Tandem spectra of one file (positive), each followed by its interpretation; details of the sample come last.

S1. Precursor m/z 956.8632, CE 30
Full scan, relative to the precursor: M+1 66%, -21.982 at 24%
67.055(32) C5H7+,69.070(28) C5H9+,71.086(60) C5H11+,79.055(21) C6H7+,81.070(71) C6H9+,83.086(38) C6H11+,85.102(49) C6H13+,93.070(42) C7H9+,95.086(100) C7H11+,97.101(48) C7H13+,105.070(22) C8H9+,107.086(30) C8H11+,109.101(69) C8H13+,111.117(24) C8H15+,121.101(62) C9H13+,123.117(32) C9H15+,135.117(37) C10H15+,271.241(21),341.304(26),579.535(25) C37H71O4+,633.581(41) C41H77O4+,655.563(23)
-> Likely formula C61H110O6 ([M+NH4]+, ion C61H114NO6+). Likely class: Glycerolipids. Eluted at 1288 s.

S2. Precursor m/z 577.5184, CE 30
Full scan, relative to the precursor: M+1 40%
55.055(14) C4H7+,57.070(79) C4H9+,67.055(35) C5H7+,69.070(48) C5H9+,71.086(73) C5H11+,81.070(77) C6H9+,83.086(64) C6H11+,85.102(56) C6H13+,93.070(11) C7H9+,95.086(100) C7H11+,97.101(49) C7H13+,107.086(9) C8H11+,109.101(66) C8H13+,111.117(18) C8H15+,121.101(29) C9H13+,123.117(26) C9H15+,135.117(25) C10H15+,149.132(13) C11H17+,239.236(9),265.252(10) C18H33O+,302.786(15),577.514(28) C37H69O4+ (precursor)
-> Composition C37H69O4+; not identified further. Eluted at 1287 s.

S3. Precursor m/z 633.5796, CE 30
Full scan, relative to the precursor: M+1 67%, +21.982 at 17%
55.055(11) C4H7+,57.071(54) C4H9+,62.039(9),67.055(27) C5H7+,69.070(53) C5H9+,71.086(63) C5H11+,81.070(60) C6H9+,83.086(61) C6H11+,85.102(53) C6H13+,95.086(100) C7H11+,97.101(36) C7H13+,109.101(60) C8H13+,111.117(15) C8H15+,121.101(25) C9H13+,123.117(38) C9H15+,135.117(18) C10H15+,211.962(40),211.975(22),302.799(10),407.871(9),497.348(11),633.580(14) C41H77O4+ (precursor)
-> Ion formula probably C41H77O4+. Eluted at 1287 s.

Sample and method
Mass spectrometer: Thermo Q Exactive HF-X Orbitrap
Preparation in this study: Cells treated 24 h, MTBE/methanol lipid extraction with SPLASH LIPIDOMIX internal standard; reversed phase C30 LC, Q Exactive HF-X, polarity switching, MS 200-1400 m/z.
Run type: pooled QC
Method: data-dependent MS2, positive mode
Sample: chromatography: Reversed phase; Thermo Accucore C30 (150 x 2.1mm,2.6um); material: Hep3B Cells
Title: Hep3B PNPLA3 wild type and PNPLA3(I148M) lipidomics
Repository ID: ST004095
